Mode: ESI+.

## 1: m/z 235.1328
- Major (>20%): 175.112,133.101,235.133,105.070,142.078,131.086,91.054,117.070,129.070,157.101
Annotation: Composition C14H19O3+; not identified further. Retention time: 3.9 min.
Peak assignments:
91.054 = C7H7+
105.070 = C8H9+
117.070 = C9H9+
129.070 = C10H9+
131.086 = C10H11+
133.101 = C10H13+
142.078 = C11H10+•
157.101 = C12H13+ loss of C2H6O3
175.112 = C12H15O+ loss of C2H4O2
235.133 = C14H19O3+ precursor

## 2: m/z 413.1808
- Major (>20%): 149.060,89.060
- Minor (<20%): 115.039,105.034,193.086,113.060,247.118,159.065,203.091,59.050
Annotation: Ion C20H29O9+, likely [M+H]+ of C20H28O9; structure open. Retention time: 3.9 min.
Peak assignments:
89.060 = C4H9O2+
105.034 = C7H5O+
113.060 = C6H9O2+
115.039 = C5H7O3+
149.060 = C9H9O2+
193.086 = C11H13O3+

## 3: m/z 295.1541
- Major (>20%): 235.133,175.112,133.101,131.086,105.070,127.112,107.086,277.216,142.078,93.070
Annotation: Ion C16H23O5+, likely [M+H]+ of C16H22O5; structure open. Retention time: 3.9 min.
Peak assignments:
93.070 = C7H9+
105.070 = C8H9+
107.086 = C8H11+
127.112 = C8H15O+
131.086 = C10H11+
133.101 = C10H13+
142.078 = C11H10+•
175.112 = C12H15O+
235.133 = C14H19O3+ loss of C2H4O2

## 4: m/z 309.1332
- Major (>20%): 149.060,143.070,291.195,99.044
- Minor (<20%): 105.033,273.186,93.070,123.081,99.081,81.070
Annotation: Ion C16H21O6+, likely [M+H]+ of C16H20O6; structure open. Retention time: 3.9 min.
Chance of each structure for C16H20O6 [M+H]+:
21% CC(=O)CCC(=O)OCCOCCOC(=O)c1ccccc1 (in silico)
79% other
Peak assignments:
81.070 = C6H9+
93.070 = C7H9+
99.044 = C5H7O2+
99.081 = C6H11O+
105.033 = C7H5O+
123.081 = C8H11O+
143.070 = C7H11O3+
149.060 = C9H9O2+

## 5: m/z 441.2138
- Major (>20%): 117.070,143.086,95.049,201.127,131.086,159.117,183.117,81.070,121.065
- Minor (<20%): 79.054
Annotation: Ion C22H33O9+, likely [M+H]+ of C22H32O9; structure open. Retention time: 4.1 min.
Peak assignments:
79.054 = C6H7+
81.070 = C6H9+
95.049 = C6H7O+
117.070 = C9H9+
121.065 = C8H9O+
131.086 = C10H11+
143.086 = C11H11+
159.117 = C12H15+
183.117 = C14H15+
201.127 = C14H17O+

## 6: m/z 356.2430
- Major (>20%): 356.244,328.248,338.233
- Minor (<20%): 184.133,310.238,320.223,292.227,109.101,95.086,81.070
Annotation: Composition C19H34NO5+; not identified further. Retention time: 4.1 min.
Peak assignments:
81.070 = C6H9+
95.086 = C7H11+
109.101 = C8H13+
184.133 = C10H18NO2+
292.227 = C18H30NO2+ loss of CH2O2 + H2O
310.238 = C18H32NO3+ loss of CH2O2
320.223 = C19H30NO3+ loss of 2 H2O
328.248 = C18H34NO4+ loss of CO
338.233 = C19H32NO4+ loss of H2O
356.244 = C19H34NO5+ precursor

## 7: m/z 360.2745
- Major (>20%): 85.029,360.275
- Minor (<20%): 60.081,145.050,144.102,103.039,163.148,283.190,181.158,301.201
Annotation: Lipid: CAR 12:0;O (C19H37NO5, [M+H]+). Retention time: 4.1 min.
Peak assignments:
60.081 = C3H10N+
85.029 = C4H5O2+
145.050 = C6H9O4+
360.275 = C19H38NO5+ precursor

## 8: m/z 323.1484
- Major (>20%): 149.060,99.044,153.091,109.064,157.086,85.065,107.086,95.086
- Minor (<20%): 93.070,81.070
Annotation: Ion C17H23O6+, likely [M+H]+ of C17H22O6; structure open. Retention time: 4.1 min.
Peak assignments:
81.070 = C6H9+
85.065 = C5H9O+
93.070 = C7H9+
95.086 = C7H11+
99.044 = C5H7O2+
107.086 = C8H11+
109.064 = C7H9O+
149.060 = C9H9O2+
153.091 = C9H13O2+
157.086 = C8H13O3+

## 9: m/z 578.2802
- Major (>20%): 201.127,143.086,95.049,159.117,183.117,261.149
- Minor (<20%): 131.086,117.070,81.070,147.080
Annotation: Ion C26H44NO13+, likely [M+NH4]+ of C26H40O13; structure open. Retention time: 4.1 min.
Peak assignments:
81.070 = C6H9+
95.049 = C6H7O+
117.070 = C9H9+
131.086 = C10H11+
143.086 = C11H11+
147.080 = C10H11O+
159.117 = C12H15+
183.117 = C14H15+
201.127 = C14H17O+
261.149 = C16H21O3+

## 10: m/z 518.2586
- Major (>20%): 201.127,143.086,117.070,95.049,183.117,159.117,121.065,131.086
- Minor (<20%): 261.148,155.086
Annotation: Ion C24H40NO11+, likely [M+NH4]+ of C24H36O11; structure open. Retention time: 4.1 min.
Peak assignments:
95.049 = C6H7O+
117.070 = C9H9+
121.065 = C8H9O+
131.086 = C10H11+
143.086 = C11H11+
155.086 = C12H11+
159.117 = C12H15+
183.117 = C14H15+
201.127 = C14H17O+
261.148 = C16H21O3+

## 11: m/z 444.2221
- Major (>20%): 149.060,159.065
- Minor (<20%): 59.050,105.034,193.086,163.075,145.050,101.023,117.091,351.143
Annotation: Ion C21H34NO9+, likely [M+NH4]+ of C21H30O9; structure open. Likely class: Benzene and substituted derivatives. Retention time: 4.1 min.
Peak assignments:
59.050 = C3H7O+
101.023 = C4H5O3+
105.034 = C7H5O+
117.091 = C6H13O2+
145.050 = C6H9O4+
149.060 = C9H9O2+
159.065 = C7H11O4+
163.075 = C10H11O2+
193.086 = C11H13O3+
351.143 = C18H23O7+ loss of C3H11NO2

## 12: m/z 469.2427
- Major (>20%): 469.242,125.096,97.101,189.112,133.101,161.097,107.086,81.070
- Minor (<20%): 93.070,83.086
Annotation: Tentative composition C24H37O9+. Retention time: 4.1 min.
Peak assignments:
81.070 = C6H9+
83.086 = C6H11+
93.070 = C7H9+
97.101 = C7H13+
107.086 = C8H11+
125.096 = C8H13O+
133.101 = C10H13+
161.097 = C11H13O+
189.112 = C9H17O4+
469.242 = C24H37O9+ precursor

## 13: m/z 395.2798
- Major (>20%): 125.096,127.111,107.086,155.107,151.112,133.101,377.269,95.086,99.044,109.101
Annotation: Composition C23H39O5+; not identified further. Retention time: 4.1 min.
Peak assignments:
95.086 = C7H11+
99.044 = C5H7O2+
107.086 = C8H11+
109.101 = C8H13+
125.096 = C8H13O+
127.111 = C8H15O+
133.101 = C10H13+
151.112 = C10H15O+
155.107 = C9H15O2+
377.269 = C23H37O4+ loss of H2O

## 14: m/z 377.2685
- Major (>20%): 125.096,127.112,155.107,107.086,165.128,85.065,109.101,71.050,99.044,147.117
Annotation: The ion is best explained as C23H37O4+. Co-elutes with scan 13, which gives this ion as a fragment: possibly formed in the source. Retention time: 4.1 min.
Peak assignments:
71.050 = C4H7O+
85.065 = C5H9O+
99.044 = C5H7O2+
107.086 = C8H11+
109.101 = C8H13+
125.096 = C8H13O+
127.112 = C8H15O+
147.117 = C11H15+
155.107 = C9H15O2+
165.128 = C11H17O+

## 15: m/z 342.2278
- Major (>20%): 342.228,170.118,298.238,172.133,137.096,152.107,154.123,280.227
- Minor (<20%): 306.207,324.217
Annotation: Composition C18H32NO5+; not identified further. Retention time: 4.2 min.
Peak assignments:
137.096 = C9H13O+
152.107 = C9H14NO+
154.123 = C9H16NO+
170.118 = C9H16NO2+
172.133 = C9H18NO2+
280.227 = C17H30NO2+ loss of CH2O3
298.238 = C17H32NO3+ loss of CO2
306.207 = C18H28NO3+ loss of 2 H2O
324.217 = C18H30NO4+ loss of H2O
342.228 = C18H32NO5+ precursor

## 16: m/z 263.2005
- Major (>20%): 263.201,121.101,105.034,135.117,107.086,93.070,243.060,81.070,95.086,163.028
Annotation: Composition C17H27O2+; not identified further. Retention time: 4.2 min.
Peak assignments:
81.070 = C6H9+
93.070 = C7H9+
95.086 = C7H11+
105.034 = C7H5O+
107.086 = C8H11+
121.101 = C9H13+
135.117 = C10H15+
263.201 = C17H27O2+ precursor

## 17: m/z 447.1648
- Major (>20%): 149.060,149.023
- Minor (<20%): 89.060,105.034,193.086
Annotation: Tentative composition C23H27O9+. Likely class: Benzene and substituted derivatives. Retention time: 4.2 min.
Peak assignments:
89.060 = C4H9O2+
105.034 = C7H5O+
149.023 = C8H5O3+
149.060 = C9H9O2+
193.086 = C11H13O3+

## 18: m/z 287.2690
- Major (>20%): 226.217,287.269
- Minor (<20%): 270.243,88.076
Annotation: Ion C16H35N2O2+, likely [M+H]+ of C16H34N2O2; structure open. Retention time: 4.2 min.
Chance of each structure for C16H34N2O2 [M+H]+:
23% N-[2-(2-hydroxyethylamino)ethyl]dodecanamide, CCCCCCCCCCCC(=O)NCCNCCO
77% other
Peak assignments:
226.217 = C14H28NO+ loss of C2H7NO
270.243 = C16H32NO2+ loss of NH3
287.269 = C16H35N2O2+ precursor

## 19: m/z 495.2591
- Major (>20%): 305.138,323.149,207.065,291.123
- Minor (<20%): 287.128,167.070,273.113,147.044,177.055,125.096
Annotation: Composition C26H39O9+; not identified further. Retention time: 4.3 min.
Peak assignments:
125.096 = C8H13O+
147.044 = C9H7O2+
167.070 = C9H11O3+
177.055 = C10H9O3+
207.065 = C11H11O4+
273.113 = C16H17O4+
287.128 = C17H19O4+
291.123 = C16H19O5+
305.138 = C17H21O5+
323.149 = C17H23O6+

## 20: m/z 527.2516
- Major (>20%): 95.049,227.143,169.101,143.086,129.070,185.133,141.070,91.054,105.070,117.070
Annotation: Composition C26H39O11+; not identified further. Retention time: 4.3 min.
Peak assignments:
91.054 = C7H7+
95.049 = C6H7O+
105.070 = C8H9+
117.070 = C9H9+
129.070 = C10H9+
141.070 = C11H9+
143.086 = C11H11+
169.101 = C13H13+
185.133 = C14H17+
227.143 = C16H19O+

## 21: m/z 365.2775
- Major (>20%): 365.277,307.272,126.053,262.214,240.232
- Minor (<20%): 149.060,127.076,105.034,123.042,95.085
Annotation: Lauramidopropyl betaine, CCCCCCCCCCCC(=O)NCCC[N+](C)(C)CC(=O)[O-] or a close isomer (C19H38N2O3, [M+Na]+). Likely class: Carboxylic acids and derivatives. Retention time: 4.3 min.
Chance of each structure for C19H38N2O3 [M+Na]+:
91% Lauramidopropyl betaine, CCCCCCCCCCCC(=O)NCCC[N+](C)(C)CC(=O)[O-]
9% other
Peak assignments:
105.034 = C7H5O+
123.042 = C5H8NaO2+
126.053 = C4H9NNaO2+
127.076 = C7H11O2+
149.060 = C9H9O2+
240.232 = C15H30NO+
262.214 = C15H29NNaO+
307.272 = C17H36N2NaO+ loss of C2H2O2
365.277 = C19H38N2NaO3+ precursor

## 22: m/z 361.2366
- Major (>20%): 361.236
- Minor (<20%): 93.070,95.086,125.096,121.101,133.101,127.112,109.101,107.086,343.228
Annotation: Composition C22H33O4+; not identified further. Retention time: 4.4 min.
Peak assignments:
93.070 = C7H9+
95.086 = C7H11+
107.086 = C8H11+
109.101 = C8H13+
121.101 = C9H13+
125.096 = C8H13O+
127.112 = C8H15O+
133.101 = C10H13+
343.228 = C22H31O3+ loss of H2O
361.236 = C22H33O4+ precursor

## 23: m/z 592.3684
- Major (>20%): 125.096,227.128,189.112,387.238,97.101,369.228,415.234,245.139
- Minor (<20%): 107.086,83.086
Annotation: Ion C29H54NO11+, likely [M+NH4]+ of C29H50O11; structure open. Retention time: 4.7 min.
Peak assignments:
83.086 = C6H11+
97.101 = C7H13+
107.086 = C8H11+
125.096 = C8H13O+
189.112 = C9H17O4+
227.128 = C12H19O4+
245.139 = C12H21O5+
369.228 = C20H33O6+
387.238 = C20H35O7+
415.234 = C21H35O8+

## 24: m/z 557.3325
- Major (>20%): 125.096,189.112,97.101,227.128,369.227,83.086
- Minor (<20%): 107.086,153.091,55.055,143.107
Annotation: Composition C29H49O10+; not identified further. Retention time: 4.7 min.
Peak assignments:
55.055 = C4H7+
83.086 = C6H11+
97.101 = C7H13+
107.086 = C8H11+
125.096 = C8H13O+
143.107 = C8H15O2+
153.091 = C9H13O2+
189.112 = C9H17O4+
227.128 = C12H19O4+
369.227 = C20H33O6+

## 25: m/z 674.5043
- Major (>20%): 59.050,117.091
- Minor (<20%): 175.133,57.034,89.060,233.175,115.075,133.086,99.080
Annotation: [M+NH4]+ of C33H68O12: PPG (11), CC(O)COC(C)COC(C)COC(C)COC(C)COC(C)COC(C)COC(C)COC(C)COC(C)COC(C)CO. Likely class: Organooxygen compounds. Retention time: 4.7 min.
Chance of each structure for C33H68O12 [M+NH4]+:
94% PPG (11), CC(O)COC(C)COC(C)COC(C)COC(C)COC(C)COC(C)COC(C)COC(C)COC(C)COC(C)CO
6% other
Peak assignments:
57.034 = C3H5O+
59.050 = C3H7O+
89.060 = C4H9O2+ (piece *COC(C)CO)
117.091 = C6H13O2+
175.133 = C9H19O3+
233.175 = C12H25O4+

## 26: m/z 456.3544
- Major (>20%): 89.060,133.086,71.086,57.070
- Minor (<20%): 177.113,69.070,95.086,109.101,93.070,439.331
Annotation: Ion C22H50NO8+, likely [M+NH4]+ of C22H46O8; structure open. Likely class: Organooxygen compounds. Retention time: 4.7 min.
Chance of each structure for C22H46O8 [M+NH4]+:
37% CCCCCCCCOCCOCCOCCOCCOCCOCCOCCO
6% CCCCC(CC)COCCOCCOCCOCCOCCOCCOCCO
57% other
Peak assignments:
57.070 = C4H9+
69.070 = C5H9+
71.086 = C5H11+
89.060 = C4H9O2+
93.070 = C7H9+
95.086 = C7H11+
109.101 = C8H13+
133.086 = C6H13O3+
177.113 = C8H17O4+

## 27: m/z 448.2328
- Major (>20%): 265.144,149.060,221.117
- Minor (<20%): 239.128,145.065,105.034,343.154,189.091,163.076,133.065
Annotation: Ion C24H34NO7+, likely [M+NH4]+ of C24H30O7; structure open. Retention time: 4.7 min.
Peak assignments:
105.034 = C7H5O+
145.065 = C10H9O+
149.060 = C9H9O2+
189.091 = C12H13O2+
221.117 = C13H17O3+
239.128 = C13H19O4+
265.144 = C15H21O4+
343.154 = C20H23O5+

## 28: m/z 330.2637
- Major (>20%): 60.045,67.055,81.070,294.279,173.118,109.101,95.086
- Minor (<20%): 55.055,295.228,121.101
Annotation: Composition C18H36NO4+; not identified further. Retention time: 4.8 min.
Peak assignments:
55.055 = C4H7+
67.055 = C5H7+
81.070 = C6H9+
95.086 = C7H11+
109.101 = C8H13+
121.101 = C9H13+
173.118 = C9H17O3+

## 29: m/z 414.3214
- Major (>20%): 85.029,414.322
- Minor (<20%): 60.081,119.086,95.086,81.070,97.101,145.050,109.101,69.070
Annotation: acylcarnitine; CAR 16:1;O; C23H43NO5; [M+H]+. Only the carbons, unsaturation and extra oxygens of the chain are known. Retention time: 4.8 min.
Peak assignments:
60.081 = C3H10N+
69.070 = C5H9+
81.070 = C6H9+
85.029 = C4H5O2+
95.086 = C7H11+
97.101 = C7H13+
109.101 = C8H13+
119.086 = C9H11+
145.050 = C6H9O4+
414.322 = C23H44NO5+ precursor

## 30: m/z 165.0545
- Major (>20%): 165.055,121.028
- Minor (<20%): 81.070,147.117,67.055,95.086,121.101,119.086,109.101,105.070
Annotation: Composition C9H9O3+; not identified further. Retention time: 5.0 min.
Peak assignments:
67.055 = C5H7+ loss of C4H2O3
81.070 = C6H9+ loss of C3O3
121.028 = C7H5O2+ loss of C2H4O
165.055 = C9H9O3+ precursor

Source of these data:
Source: Homo sapiens
Mass spectrometer: Q Exactive
Study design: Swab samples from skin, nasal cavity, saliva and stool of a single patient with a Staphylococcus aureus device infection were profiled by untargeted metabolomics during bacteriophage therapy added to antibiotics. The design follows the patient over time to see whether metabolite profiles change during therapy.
Sample: material: skin swab; extract: ethanol-water (1:1); time: day 11; treatment: bacteriophage therapy with antibiotics; method: C18 reverse phase, positive ESI, Q Exactive; clinical group: Staphylococcus aureus device infection
Title: Bacteriophage
